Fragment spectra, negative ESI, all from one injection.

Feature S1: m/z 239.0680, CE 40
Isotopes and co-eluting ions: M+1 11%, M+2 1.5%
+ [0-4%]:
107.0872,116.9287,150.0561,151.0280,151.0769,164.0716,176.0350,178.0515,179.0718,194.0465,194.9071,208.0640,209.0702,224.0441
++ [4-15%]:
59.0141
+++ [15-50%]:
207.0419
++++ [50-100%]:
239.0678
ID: The ion is C10H11N2O5-. (p = 1.00). tR 11.6 min.
Assigned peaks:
- 59.0141: C2H3O2-
- 150.0561: C8H8NO2- loss of C2H3NO3
- 151.0769: C9H11O2- loss of CN2O3
- 178.0515: C9H8NO3- loss of CH3NO2
- 194.0465: C9H8NO4- loss of CH3NO
- 207.0419: C9H7N2O4- loss of CH4O
- 239.0678: C10H11N2O5- (precursor)

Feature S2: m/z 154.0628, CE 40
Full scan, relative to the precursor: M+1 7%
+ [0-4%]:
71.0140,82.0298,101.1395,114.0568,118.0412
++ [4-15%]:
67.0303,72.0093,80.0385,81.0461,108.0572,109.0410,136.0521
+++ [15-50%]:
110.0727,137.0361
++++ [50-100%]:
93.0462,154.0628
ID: Neutral formula C6H9N3O2 ([M-H]-); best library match histidine, SMILES NC(Cc1c[nH]cn1)C(=O)O. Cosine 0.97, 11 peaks. tR 1.4 min.
Assigned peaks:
- 67.0303: C3H3N2- loss of C3H5NO2
- 72.0093: C2H2NO2- loss of C4H6N2
- 80.0385: C4H4N2-•
- 81.0461: C4H5N2- loss of C2H3NO2
- 93.0462: C5H5N2- loss of CH3NO2
- 108.0572: C5H6N3- loss of CH2O2
- 109.0410: C5H5N2O- loss of CH3NO
- 110.0727: C5H8N3- loss of CO2
- 118.0412: C6H4N3- loss of 2 H2O
- 136.0521: C6H6N3O- loss of H2O
- 137.0361: C6H5N2O2- loss of NH3
- 154.0628: C6H8N3O2- (precursor)

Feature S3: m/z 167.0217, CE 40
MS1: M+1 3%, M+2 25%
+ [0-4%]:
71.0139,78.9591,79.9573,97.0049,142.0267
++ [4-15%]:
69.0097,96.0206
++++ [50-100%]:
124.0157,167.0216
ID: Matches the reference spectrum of Uric acid. Formula C5H4N4O3, ion [M-H]-, structure O=c1[nH]c(=O)c2[nH]c(=O)[nH]c2[nH]1. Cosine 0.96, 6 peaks. tR 1.4 min.
Assigned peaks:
- 69.0097: C2HN2O- loss of C3H2N2O2
- 96.0206: C3H2N3O- loss of C2HNO2
- 97.0049: C3HN2O2- loss of C2H2N2O
- 124.0157: C4H2N3O2- loss of HNCO
- 167.0216: C5H3N4O3- (precursor)

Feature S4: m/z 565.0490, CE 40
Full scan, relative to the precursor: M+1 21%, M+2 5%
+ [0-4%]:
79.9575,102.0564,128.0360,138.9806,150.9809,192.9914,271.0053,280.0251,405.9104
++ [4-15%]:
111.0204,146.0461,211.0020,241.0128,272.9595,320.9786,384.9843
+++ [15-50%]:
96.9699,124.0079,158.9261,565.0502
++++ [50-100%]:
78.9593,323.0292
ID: Neutral formula C15H24N2O17P2 ([M-H]-); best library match Uridine diphosphate glucose, SMILES O=c1ccn(C2OC(COP(=O)(O)OP(=O)(O)OC3OC(CO)C(O)C(O)C3O)C(O)C2O)c(=O)[nH]1. Regioisomers cannot be ruled out by MS2. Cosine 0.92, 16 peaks. tR 1.2 min.
Assigned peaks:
- 78.9593: O3P-
- 96.9699: H2O4P-
- 111.0204: C4H3N2O2-
- 138.9806: C2H4O5P-
- 150.9809: C3H4O5P-
- 192.9914: C5H6O6P-
- 211.0020: C5H8O7P-
- 241.0128: C6H10O8P-
- 323.0292: C9H12N2O9P-
- 384.9843: C9H11N2O11P2-
- 565.0502: C15H23N2O17P2- (precursor)

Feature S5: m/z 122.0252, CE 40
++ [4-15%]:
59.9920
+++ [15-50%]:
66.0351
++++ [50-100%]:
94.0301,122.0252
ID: Likely formula C6H5NO2 ([M-H]-, ion C6H4NO2-). (p = 0.93). tR 9.5 min.
Structure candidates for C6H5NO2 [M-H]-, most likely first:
- 11% 3-Hydroxyisonicotinaldehyde, O=Cc1ccncc1O
- 5% 4-oxo-1H-pyridine-2-carbaldehyde, O=Cc1cc(=O)cc[nH]1
- 4% 2-methylpyridine-3,4-dione, CC1=NC=CC(=O)C1=O
- 80% other
Assigned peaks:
- 66.0351: C4H4N- loss of C2O2
- 94.0301: C5H4NO- loss of CO
- 122.0252: C6H4NO2- (precursor)

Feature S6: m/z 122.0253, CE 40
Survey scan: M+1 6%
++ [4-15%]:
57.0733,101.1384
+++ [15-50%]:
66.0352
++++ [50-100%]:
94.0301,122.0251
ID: Likely formula C6H5NO2 ([M-H]-, ion C6H4NO2-). (p = 0.91). tR 8.3 min.
Structure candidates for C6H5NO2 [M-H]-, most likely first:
- 7% 4-oxo-1H-pyridine-2-carbaldehyde, O=Cc1cc(=O)cc[nH]1
- 3% 3H-pyrrole-2,4-dicarbaldehyde, O=CC1=CN=C(C=O)C1
- 3% 4-oxo-3H-pyridine-2-carbaldehyde, O=CC1=NC=CC(=O)C1
- 3% 6-oxo-1H-pyridine-2-carbaldehyde, O=Cc1cccc(=O)[nH]1
- 84% other
Assigned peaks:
- 66.0352: C4H4N- loss of C2O2
- 94.0301: C5H4NO- loss of CO
- 122.0251: C6H4NO2- (precursor)

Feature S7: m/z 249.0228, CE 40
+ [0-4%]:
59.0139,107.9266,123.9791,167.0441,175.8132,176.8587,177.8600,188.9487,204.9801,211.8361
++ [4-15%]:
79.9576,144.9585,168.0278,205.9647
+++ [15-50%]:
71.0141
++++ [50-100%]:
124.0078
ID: The ion is C4H13N2O6S2-. (p = 0.92). tR 1.2 min.
Assigned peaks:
- 71.0141: C3H3O2-
- 124.0078: C2H6NO3S-

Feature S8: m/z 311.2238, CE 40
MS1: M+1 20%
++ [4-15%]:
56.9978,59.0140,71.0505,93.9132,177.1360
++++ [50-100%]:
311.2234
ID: The ion is C18H31O4-. (p = 0.93). tR 13.3 min.
Assigned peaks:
- 56.9978: C2HO2-
- 59.0140: C2H3O2-
- 71.0505: C4H7O-
- 311.2234: C18H31O4- (precursor)

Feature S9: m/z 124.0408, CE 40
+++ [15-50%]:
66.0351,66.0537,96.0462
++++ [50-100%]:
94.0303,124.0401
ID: Likely formula C6H7NO2 ([M-H]-, ion C6H6NO2-). (p = 1.00). tR 2.2 min.
Structure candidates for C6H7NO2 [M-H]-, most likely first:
- 24% 5-(hydroxymethyl)-1H-pyrrole-2-carbaldehyde, O=Cc1ccc(CO)[nH]1
- 13% 4-(hydroxymethyl)-1H-pyrrole-2-carbaldehyde, O=Cc1cc(CO)c[nH]1
- 9% 3-(hydroxymethyl)-1H-pyrrole-2-carbaldehyde, O=Cc1[nH]ccc1CO
- 54% other
Assigned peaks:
- 66.0351: C4H4N- loss of C2H2O2
- 94.0303: C5H4NO- loss of CH2O
- 96.0462: C5H6NO- loss of CO
- 124.0401: C6H6NO2- (precursor)

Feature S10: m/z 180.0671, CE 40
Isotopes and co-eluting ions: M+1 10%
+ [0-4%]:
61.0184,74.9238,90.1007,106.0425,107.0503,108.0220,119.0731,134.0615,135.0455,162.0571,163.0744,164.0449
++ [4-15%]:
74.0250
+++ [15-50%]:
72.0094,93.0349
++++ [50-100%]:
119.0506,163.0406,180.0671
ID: Tyrosine, C9H11NO3, [M-H]-, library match (level 2). SMILES NC(Cc1ccc(O)cc1)C(=O)O. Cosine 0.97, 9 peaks. tR 2.0 min.
Assigned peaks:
- 72.0094: C2H2NO2-
- 74.0250: C2H4NO2- glycinate
- 93.0349: C6H5O- loss of C3H5NO2
- 107.0503: C7H7O- loss of C2H3NO2
- 119.0506: C8H7O- loss of CH3NO2
- 134.0615: C8H8NO- loss of CH2O2
- 162.0571: C9H8NO2- loss of H2O
- 163.0406: C9H7O3- loss of NH3
- 180.0671: C9H10NO3- (precursor)

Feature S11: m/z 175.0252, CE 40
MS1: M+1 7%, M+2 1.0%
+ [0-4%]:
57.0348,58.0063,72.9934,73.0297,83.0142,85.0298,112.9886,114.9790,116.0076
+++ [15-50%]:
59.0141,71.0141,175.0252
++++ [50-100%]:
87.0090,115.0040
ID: Putatively Ascorbic acid (C6H8O6, [M-H]-): O=C1OC(C(O)CO)C(O)=C1O Ambiguous: OCC(O)c1oc(O)c(O)c1O fits too. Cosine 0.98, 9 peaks. tR 1.2 min.
Assigned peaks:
- 57.0348: C3H5O-
- 59.0141: C2H3O2-
- 71.0141: C3H3O2-
- 72.9934: C2HO3-
- 73.0297: C3H5O2-
- 83.0142: C4H3O2- loss of C2H4O4
- 85.0298: C4H5O2- loss of C2H2O4
- 87.0090: C3H3O3- loss of C3H4O3
- 112.9886: C4HO4- loss of C2H6O2
- 115.0040: C4H3O4- loss of C2H4O2
- 175.0252: C6H7O6- (precursor)

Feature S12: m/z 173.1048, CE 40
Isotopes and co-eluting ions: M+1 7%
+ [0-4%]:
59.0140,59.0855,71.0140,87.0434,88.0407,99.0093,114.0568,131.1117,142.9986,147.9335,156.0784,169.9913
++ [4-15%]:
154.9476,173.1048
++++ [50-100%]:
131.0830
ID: The ion is C6H13N4O2-. (p = 1.00). tR 1.7 min.
Assigned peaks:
- 131.0830: C5H11N2O2- loss of CH2N2
- 173.1048: C6H13N4O2- (precursor)

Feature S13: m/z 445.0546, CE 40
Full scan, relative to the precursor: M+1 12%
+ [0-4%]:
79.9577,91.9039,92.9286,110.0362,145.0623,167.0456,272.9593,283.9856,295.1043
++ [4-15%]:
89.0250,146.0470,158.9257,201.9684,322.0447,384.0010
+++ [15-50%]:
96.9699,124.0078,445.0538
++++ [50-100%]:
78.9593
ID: C11H20N4O11P2, [M-H]-: Cdp-ethanolamine or an isomer (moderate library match). NCCOP(=O)(O)OP(=O)(O)OCC1OC(n2ccc(N)nc2=O)C(O)C1O. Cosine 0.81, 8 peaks. tR 1.2 min.
Assigned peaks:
- 78.9593: O3P-
- 96.9699: H2O4P-
- 110.0362: C4H4N3O-
- 201.9684: C2H6NO6P2-
- 322.0447: C9H13N3O8P-
- 384.0010: C9H12N3O10P2- loss of C2H7NO
- 445.0538: C11H19N4O11P2- (precursor)

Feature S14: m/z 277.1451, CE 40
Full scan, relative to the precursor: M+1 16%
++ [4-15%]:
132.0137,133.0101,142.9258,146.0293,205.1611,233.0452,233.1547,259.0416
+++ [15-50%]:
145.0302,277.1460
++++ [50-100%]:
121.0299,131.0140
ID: Likely formula C16H22O4 ([M-H]-, ion C16H21O4-). (p = 0.99). tR 13.0 min.
Structure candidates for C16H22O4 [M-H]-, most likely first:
- 29% Mono(2-ethylhexyl) terephthalate, CCCCC(CC)COC(=O)c1ccc(C(=O)O)cc1
- 5% 3-(2-ethylhexoxycarbonyl)benzoic acid, CCCCC(CC)COC(=O)c1cccc(C(=O)O)c1
- 4% 4-octoxycarbonylbenzoic acid, CCCCCCCCOC(=O)c1ccc(C(=O)O)cc1
- 62% other
Assigned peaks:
- 121.0299: C7H5O2-
- 145.0302: C9H5O2-
- 205.1611: C14H21O- loss of C2O3
- 233.1547: C15H21O2- loss of CO2
- 277.1460: C16H21O4- (precursor)

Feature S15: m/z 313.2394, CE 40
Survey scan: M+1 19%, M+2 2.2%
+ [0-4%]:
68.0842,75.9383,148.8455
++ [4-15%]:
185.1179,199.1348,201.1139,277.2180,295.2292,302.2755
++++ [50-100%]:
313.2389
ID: Likely formula C18H34O4 ([M-H]-, ion C18H33O4-). (p = 0.93). tR 12.8 min.
Assigned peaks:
- 185.1179: C10H17O3-
- 199.1348: C11H19O3-
- 201.1139: C10H17O4-
- 277.2180: C18H29O2- loss of 2 H2O
- 295.2292: C18H31O3- loss of H2O
- 313.2389: C18H33O4- (precursor)

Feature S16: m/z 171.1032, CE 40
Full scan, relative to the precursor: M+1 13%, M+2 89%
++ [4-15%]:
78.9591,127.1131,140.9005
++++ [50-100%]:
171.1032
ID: The ion is C9H15O3-. (p = 0.98). tR 2.3 min.
Assigned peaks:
- 127.1131: C8H15O- loss of CO2
- 171.1032: C9H15O3- (precursor)

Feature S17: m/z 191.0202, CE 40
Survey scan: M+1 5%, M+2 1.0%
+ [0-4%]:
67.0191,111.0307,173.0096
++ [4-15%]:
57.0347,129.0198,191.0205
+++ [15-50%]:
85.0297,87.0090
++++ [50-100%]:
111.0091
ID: Putatively Citric acid (C6H8O7, [M-H]-): C(C(=O)O)C(O)(CC(=O)O)C(=O)O. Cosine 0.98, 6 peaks. tR 1.1 min.
Assigned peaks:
- 57.0347: C3H5O-
- 85.0297: C4H5O2-
- 87.0090: C3H3O3-
- 111.0091: C5H3O3- loss of CH4O4
- 129.0198: C5H5O4- loss of CH2O3
- 173.0096: C6H5O6- loss of H2O
- 191.0205: C6H7O7- (precursor)

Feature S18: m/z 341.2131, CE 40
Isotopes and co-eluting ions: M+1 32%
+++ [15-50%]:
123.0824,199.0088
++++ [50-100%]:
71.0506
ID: The ion is C22H29O3-. (p = 0.93). tR 13.3 min.
Assigned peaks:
- 71.0506: C4H7O-
- 123.0824: C8H11O-

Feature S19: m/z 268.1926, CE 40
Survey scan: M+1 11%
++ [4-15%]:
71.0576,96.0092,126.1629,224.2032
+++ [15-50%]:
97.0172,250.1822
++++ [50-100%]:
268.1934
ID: The ion is C15H26NO3-. (p = 0.96). tR 12.6 min.
Assigned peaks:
- 96.0092: C4H2NO2-
- 97.0172: C4H3NO2-•
- 224.2032: C14H26NO- loss of CO2
- 250.1822: C15H24NO2- loss of H2O
- 268.1934: C15H26NO3- (precursor)

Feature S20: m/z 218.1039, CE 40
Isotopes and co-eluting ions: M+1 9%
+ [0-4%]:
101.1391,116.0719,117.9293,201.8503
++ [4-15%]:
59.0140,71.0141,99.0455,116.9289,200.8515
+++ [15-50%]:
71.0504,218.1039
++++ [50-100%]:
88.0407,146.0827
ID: pantothenic acid, C9H17NO5, [M-H]-, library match (level 2). SMILES CC(C)(CO)C(O)C(=O)NCCC(=O)O. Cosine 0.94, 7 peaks. tR 2.5 min.
Assigned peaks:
- 59.0140: C2H3O2- acetate or sugar cross-ring ion
- 71.0141: C3H3O2-
- 71.0504: C4H7O-
- 88.0407: C3H6NO2-
- 99.0455: C5H7O2-
- 116.0719: C5H10NO2-
- 146.0827: C6H12NO3- loss of C3H4O2
- 218.1039: C9H16NO5- (precursor)

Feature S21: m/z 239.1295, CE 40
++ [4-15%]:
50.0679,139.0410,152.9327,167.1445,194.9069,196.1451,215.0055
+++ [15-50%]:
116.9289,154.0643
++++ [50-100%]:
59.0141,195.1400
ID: The ion is C13H19O4-. (p = 0.99). tR 11.9 min.
Assigned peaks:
- 59.0141: C2H3O2-
- 139.0410: C7H7O3-
- 154.0643: C8H10O3-•
- 167.1445: C11H19O- loss of C2O3
- 195.1400: C12H19O2- loss of CO2

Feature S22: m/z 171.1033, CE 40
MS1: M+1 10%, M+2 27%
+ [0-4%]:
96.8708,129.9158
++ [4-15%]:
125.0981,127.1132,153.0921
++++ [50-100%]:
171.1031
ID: The ion is C9H15O3-. (p = 1.00). tR 3.1 min.
Assigned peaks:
- 125.0981: C8H13O- loss of CH2O2
- 127.1132: C8H15O- loss of CO2
- 153.0921: C9H13O2- loss of H2O
- 171.1031: C9H15O3- (precursor)

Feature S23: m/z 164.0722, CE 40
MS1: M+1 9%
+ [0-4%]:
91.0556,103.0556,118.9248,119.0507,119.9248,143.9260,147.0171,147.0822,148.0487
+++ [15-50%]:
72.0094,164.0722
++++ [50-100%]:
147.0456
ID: The ion is C9H10NO2-. (p = 1.00). tR 4.7 min.
Assigned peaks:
- 72.0094: C2H2NO2- loss of C7H8
- 147.0456: C9H7O2- loss of NH3
- 164.0722: C9H10NO2- (precursor)

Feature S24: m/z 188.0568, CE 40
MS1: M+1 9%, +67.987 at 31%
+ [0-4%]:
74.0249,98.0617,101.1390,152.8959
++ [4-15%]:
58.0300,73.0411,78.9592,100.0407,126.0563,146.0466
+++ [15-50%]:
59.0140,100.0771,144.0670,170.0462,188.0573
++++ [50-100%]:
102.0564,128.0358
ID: N-acetyl-dl-glutamic acid, C7H11NO5, [M-H]-, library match (level 2). SMILES CC(=O)NC(CCC(=O)O)C(=O)O. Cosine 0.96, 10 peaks. tR 1.2 min.
Assigned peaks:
- 58.0300: C2H4NO-
- 59.0140: C2H3O2- acetate or sugar cross-ring ion
- 100.0407: C4H6NO2- loss of C3H4O3
- 100.0771: C5H10NO- loss of C2O4
- 102.0564: C4H8NO2- loss of C3H2O3
- 126.0563: C6H8NO2- loss of CH2O3
- 128.0358: C5H6NO3- loss of C2H4O2
- 144.0670: C6H10NO3- loss of CO2
- 146.0466: C5H8NO4- loss of C2H2O
- 170.0462: C7H8NO4- loss of H2O
- 188.0573: C7H10NO5- (precursor)

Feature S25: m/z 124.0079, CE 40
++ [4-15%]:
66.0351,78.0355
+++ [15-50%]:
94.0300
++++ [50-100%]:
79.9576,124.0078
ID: C2H7NO3S, seen as [M-H]-; assigned to Taurine, NCCS(=O)(=O)O. (p = 0.95). tR 1.5 min.
Structure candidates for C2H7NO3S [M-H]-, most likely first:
- 95% Taurine, NCCS(=O)(=O)O
- 5% other

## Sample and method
Source: Mus musculus
Instrument: Thermo Q Exactive HF hybrid Orbitrap
Study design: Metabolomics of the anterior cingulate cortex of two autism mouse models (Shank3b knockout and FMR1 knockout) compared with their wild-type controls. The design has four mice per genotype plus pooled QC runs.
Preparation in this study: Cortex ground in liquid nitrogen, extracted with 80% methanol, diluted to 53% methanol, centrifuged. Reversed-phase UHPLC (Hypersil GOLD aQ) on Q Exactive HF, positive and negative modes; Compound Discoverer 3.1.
This injection: genotype: Shank3b knockout; material: anterior cingulate cortex; chromatography: Reversed phase; Thermo Hypersil GOLD aQ (100 x 2.1mm,1.9um); treatment: KO
Data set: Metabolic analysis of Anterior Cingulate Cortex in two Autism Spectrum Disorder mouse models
